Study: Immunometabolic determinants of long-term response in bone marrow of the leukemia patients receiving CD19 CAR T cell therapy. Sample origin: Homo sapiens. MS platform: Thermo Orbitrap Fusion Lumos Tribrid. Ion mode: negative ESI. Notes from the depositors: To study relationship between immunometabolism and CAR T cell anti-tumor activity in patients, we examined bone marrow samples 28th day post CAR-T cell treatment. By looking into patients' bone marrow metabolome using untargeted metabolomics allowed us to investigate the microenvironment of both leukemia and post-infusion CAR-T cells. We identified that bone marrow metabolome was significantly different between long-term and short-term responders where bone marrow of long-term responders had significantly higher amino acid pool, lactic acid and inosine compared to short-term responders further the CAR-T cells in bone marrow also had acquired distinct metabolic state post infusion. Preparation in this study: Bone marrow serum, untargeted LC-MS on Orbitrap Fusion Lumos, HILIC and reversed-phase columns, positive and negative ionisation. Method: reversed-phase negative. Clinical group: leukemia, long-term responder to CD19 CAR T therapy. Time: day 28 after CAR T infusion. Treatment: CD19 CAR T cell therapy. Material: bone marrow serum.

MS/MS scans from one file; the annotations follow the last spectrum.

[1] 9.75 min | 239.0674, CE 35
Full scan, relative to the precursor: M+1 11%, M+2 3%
45.9930 | 0.18
92.9952 | 0.03
107.0862 | 0.03 = C8H11- (loss of C2N2O5)
123.0319 | 0.12 = C6H5NO2-•
132.9901 | 0.03
136.0525 | 0.03
149.0474 | 0.03
150.0553 | 0.08 = C8H8NO2- (loss of C2H3NO3)
151.0266 | 0.03
151.0757 | 0.19 = C9H11O2- (loss of CN2O3)
164.0709 | 0.08 = C9H10NO2- (loss of CHNO3)
176.0345 | 0.05 = C9H6NO3- (loss of CH5NO2)
177.0423 | 0.12 = C9H7NO3-•
178.0506 | 0.03 = C9H8NO3- (loss of CH3NO2)
179.0706 | 0.09
194.0447 | 0.05 = C9H8NO4- (loss of CH3NO)
207.0400 | 0.60 = C9H7N2O4- (loss of CH4O)
209.0683 | 0.04
239.0663 | 1.00 = C10H11N2O5- precursor
[2] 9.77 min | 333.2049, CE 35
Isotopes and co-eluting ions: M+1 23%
87.0084 | 0.04 = C3H3O3-
108.9902 | 0.06 = C3H2NaO3-
116.9279 | 0.10
116.9953 | 0.07
137.8918 | 0.06
138.8898 | 0.06
139.9075 | 0.04
140.9951 | 0.07
174.8635 | 0.05
178.9919 | 0.07
188.9961 | 0.06
203.1051 | 0.04 = C11H16NaO2- (loss of C7H14O2)
209.0026 | 0.06
216.9888 | 0.06
223.1308 | 0.09 = C11H20NaO3- (loss of C7H10O)
229.0087 | 0.05
237.1854 | 0.04 = C15H25O2- (loss of C3H5NaO2)
252.9895 | 0.04
265.2165 | 0.25 = C17H29O2- (loss of CHNaO2)
285.1830 | 0.13 = C17H26NaO2- (loss of CH4O2)
287.1985 | 0.07 = C17H28NaO2- (loss of CH2O2)
333.2042 | 1.00 = C18H30NaO4- precursor
[3] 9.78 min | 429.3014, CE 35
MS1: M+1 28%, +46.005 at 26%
68.9953 | 0.03
87.0082 | 0.02 = C3H3O3-
112.9851 | 0.02
123.0809 | 0.34 = C8H11O-
190.9924 | 0.02
197.0013 | 0.03
217.0080 | 0.02
218.9865 | 0.02
224.9961 | 0.03
240.9888 | 0.03
245.0024 | 0.04
256.9827 | 0.02
265.0085 | 0.06
277.2162 | 0.06 = C18H29O2- (loss of C9H12O2)
284.9955 | 0.02
285.0149 | 0.02
305.0211 | 0.02
305.2113 | 0.10 = C19H29O3- (loss of C8H12O)
340.9814 | 0.02
411.2898 | 0.28
412.2931 | 0.02
429.3003 | 1.00 = C27H41O4- precursor
[4] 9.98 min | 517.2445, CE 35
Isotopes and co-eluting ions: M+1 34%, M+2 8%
85.0290 | 0.08 = C4H5O2-
113.0238 | 0.11 = C5H5O3-
119.0496 | 0.05 = C8H7O-
279.2318 | 0.08 = C18H31O2-
295.2054 | 0.04 = C21H27O-
297.2213 | 0.60 = C21H29O-
341.2109 | 1.00 = C22H29O3- (loss of C6H8O6)
342.2142 | 0.05
[5] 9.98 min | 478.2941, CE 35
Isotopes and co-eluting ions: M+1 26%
78.9586 | 0.07 = O3P-
224.0683 | 0.10 = C7H15NO5P-
253.2161 | 1.00 = C16H29O2-
254.2195 | 0.05
478.2923 | 0.06 = C23H45NO7P- precursor
[6] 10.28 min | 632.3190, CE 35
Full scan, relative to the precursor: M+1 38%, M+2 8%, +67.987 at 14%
112.9849 | 1.00 = C2H2NaO4-
279.2314 | 0.04 = C18H31O2-
[7] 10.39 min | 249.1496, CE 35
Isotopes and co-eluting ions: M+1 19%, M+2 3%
44.9977 | 0.12 = CHO2-
68.9953 | 0.07
92.9952 | 0.11
112.9849 | 0.07
116.9952 | 0.22
140.9950 | 0.07
161.0017 | 0.05
178.9915 | 0.05
188.9957 | 0.04
189.1275 | 0.04 = C13H17O- (loss of C2H4O2)
205.1588 | 1.00 = C14H21O- (loss of CO2)
249.1485 | 0.89 = C15H21O3- precursor
[8] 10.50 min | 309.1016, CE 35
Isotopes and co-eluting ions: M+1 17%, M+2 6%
80.9647 | 1.00 = HO3S-

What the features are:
1 (239.0674): Ion formula C10H11N2O5-; adduct and structure open. Likely class: Phenols. Confidence 1.00.
2 (333.2049): Ion formula C18H30NaO4-; adduct and structure open. Likely class: Fatty Acyls. Another ion of the same compound would help confirm this. Confidence 0.98.
3 (429.3014): Ion formula C27H41O4-; adduct and structure open. Likely class: Steroids and steroid derivatives. Confidence 0.99.
4 (517.2445): C28H37O9-; most likely C28H38O9 as [M-H]-. No structure assigned. Confidence 0.98.
5 (478.2941): C23H45NO7P-; most likely C23H46NO7P as [M-H]-. No structure assigned. Likely class: Glycerophospholipids.
Candidates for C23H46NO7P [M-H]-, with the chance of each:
CCCCCCC=CCCCCCCCC(=O)OCC(O)COP(=O)(O)OCCN(C)C (in silico) (0.15)
other (0.85)
6 (632.3190): Ion formula C28H52NNaO11P-; adduct and structure open. Another ion of the same compound would help confirm this.
7 (249.1496): C15H21O3-; most likely C15H22O3 as [M-H]-. No structure assigned.
8 (309.1016): C12H21O7S-; most likely C12H22O7S as [M-H]-. No structure assigned. Likely class: Fatty Acyls. Confidence 1.00.
